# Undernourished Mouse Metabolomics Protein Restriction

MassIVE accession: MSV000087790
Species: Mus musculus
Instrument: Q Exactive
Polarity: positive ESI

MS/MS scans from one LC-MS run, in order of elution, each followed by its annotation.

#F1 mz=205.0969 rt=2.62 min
(117.0693, 2) C9H9+,(118.0647, 28) C8H8N+,(132.0803, 7) C9H10N+,(142.0649, 3) C10H8N+,(143.0724, 3),(144.0802, 16) C10H10N+
(146.0595, 84) C9H8NO+,(149.0227, 2),(159.0911, 9) C10H11N2+,(170.0593, 5) C11H8NO+,(188.0699, 100) C11H10NO2+
Annotation: Level 2: Tryptophan | C11H12N2O2 | [M+H]+ | NC(Cc1c[nH]c2ccccc12)C(=O)O Could also be O=C(O)CNCc1c[nH]c2ccccc12.

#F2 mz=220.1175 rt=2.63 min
(69.0697, 37) C5H9+,(72.0443, 20) C3H6NO+,(85.0644, 10) C5H9O+,(90.0546, 100) C3H8NO2+,(98.0233, 17) C4H4NO2+,(103.0749, 10) C5H11O2+
(116.0339, 16) C4H6NO3+,(124.0752, 15) C7H10NO+,(184.0967, 20) C9H14NO3+,(196.9317, 29),(202.1066, 34) C9H16NO4+,(202.1224, 11)
(205.1581, 15),(220.1163, 51) precursor
Annotation: Level 3: C9H17NO5 | [M+H]+ | pantothenic acid or isomer | CC(C)(CO)C(O)C(=O)NCCC(=O)O

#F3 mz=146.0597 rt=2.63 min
(55.9344, 4),(72.0806, 19),(74.0234, 5),(82.0652, 5),(86.0962, 70),(91.0540, 10) C7H7+
(109.1291, 4),(118.0648, 100) C8H8N+,(118.9667, 8),(129.0699, 9),(146.0595, 78) precursor
Annotation: The ion is C9H8NO+.

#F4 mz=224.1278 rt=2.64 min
(58.0653, 16) C3H8N+,(60.0809, 7) C3H10N+,(79.0540, 18) C6H7+,(91.0539, 16) C7H7+,(93.0696, 64) C7H9+,(114.9479, 7)
(119.0490, 8) C8H7O+,(121.0645, 24) C8H9O+,(137.9636, 6),(155.9740, 23),(165.0542, 42) C9H9O3+,(177.9556, 7)
(200.9714, 22),(224.1276, 100) precursor
Annotation: The ion is C12H18NO3+.

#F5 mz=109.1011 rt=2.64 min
(53.0388, 2),(55.0544, 8) C4H7+,(65.0386, 2),(67.0542, 100) C5H7+,(69.0697, 2),(79.0540, 6) C6H7+
(81.0697, 26) C6H9+,(109.1009, 63) precursor
Annotation: The ion is C8H13+.

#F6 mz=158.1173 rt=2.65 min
(56.0495, 16) C3H6N+,(67.0541, 11) C5H7+,(69.0698, 16) C5H9+,(78.9968, 17),(86.0962, 18) C5H12N+,(95.0853, 100) C7H11+
(102.0549, 9) C4H8NO2+,(106.9917, 47),(111.9679, 12),(112.0754, 16) C6H10NO+,(112.1118, 46) C7H14N+,(125.0023, 43)
(141.0910, 12) C8H13O2+,(158.1171, 14) precursor
Annotation: The ion is C8H16NO2+.
Ranked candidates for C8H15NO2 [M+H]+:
2-aminooct-4-enoic acid, CCCC=CCC(N)C(=O)O (0.12)
2-amino-6-methylhept-5-enoic acid, CC(C)=CCCC(N)C(=O)O (0.03)
none of these (0.85)

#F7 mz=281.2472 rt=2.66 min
(55.0544, 57) C4H7+,(57.0700, 42) C4H9+,(67.0542, 32) C5H7+,(69.0698, 100) C5H9+,(71.0854, 27) C5H11+,(81.0697, 66) C6H9+
(83.0853, 73) C6H11+,(93.0696, 29) C7H9+,(95.0853, 62) C7H11+,(97.1009, 88) C7H13+,(109.1008, 33) C8H13+,(133.1011, 27) C10H13+
(245.2260, 52) C18H29+,(263.2364, 53) C18H31O+
Annotation: The ion is C18H33O2+.

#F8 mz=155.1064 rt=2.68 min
(55.0543, 15) C4H7+,(67.0541, 100) C5H7+,(71.0489, 7) C4H7O+,(72.9368, 6),(81.0695, 26) C6H9+,(83.0852, 7) C6H11+
(91.0539, 8) C7H7+,(95.0488, 6) C6H7O+,(95.0851, 13) C7H11+,(109.0644, 8) C7H9O+,(109.1007, 37) C8H13+,(111.0798, 6) C7H11O+
(113.9632, 10),(137.0955, 6) C9H13O+
Annotation: Ion C9H15O2+, likely [M+H]+ of C9H14O2; structure open.
Ranked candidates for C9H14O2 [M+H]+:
5-pent-1-enyloxolan-2-one, CCCC=CC1CCC(=O)O1 (0.21)
none of these (0.79)

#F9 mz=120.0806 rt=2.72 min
(65.0384, 5) C5H5+,(74.0598, 3),(91.0537, 4) C7H7+,(92.0491, 10) C6H6N+,(92.0573, 6),(93.0696, 8) C7H9+
(102.0911, 5),(103.0539, 34) C8H7+,(120.0804, 100) precursor
Annotation: The ion is C8H10N+.

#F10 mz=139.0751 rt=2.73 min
(55.0543, 34) C4H7+,(57.0336, 49) C3H5O+,(67.0541, 34) C5H7+,(69.0698, 33) C5H9+,(79.0540, 49) C6H7+,(79.9486, 88)
(83.0489, 37) C5H7O+,(93.0696, 100) C7H9+,(95.0488, 60) C6H7O+,(95.0853, 29) C7H11+,(97.0645, 85) C6H9O+,(115.9696, 92)
(121.0282, 44),(139.0750, 59) precursor
Annotation: The ion is C8H11O2+.

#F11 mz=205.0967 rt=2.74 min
(118.0648, 30) C8H8N+,(130.0649, 2) C9H8N+,(132.0804, 8) C9H10N+,(142.0647, 3) C10H8N+,(143.0723, 3),(144.0804, 16) C10H10N+
(146.0596, 92) C9H8NO+,(159.0913, 9) C10H11N2+,(170.0594, 6) C11H8NO+,(188.0701, 100) C11H10NO2+
Annotation: [M+H]+, C11H12N2O2, NC(Cc1c[nH]c2ccccc12)C(=O)O, Tryptophan [level 2] The isomer O=C(O)CNCc1c[nH]c2ccccc12 fits about as well.

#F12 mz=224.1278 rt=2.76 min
(58.0651, 11) C3H8N+,(60.0808, 9) C3H10N+,(79.0540, 17) C6H7+,(91.0539, 13) C7H7+,(93.0697, 63) C7H9+,(96.9371, 6)
(114.9477, 5),(121.0645, 20) C8H9O+,(155.9743, 16),(156.9821, 5),(165.0541, 38) C9H9O3+,(177.9557, 9)
(200.9717, 19),(224.1274, 100) precursor
Annotation: The ion is C12H18NO3+.
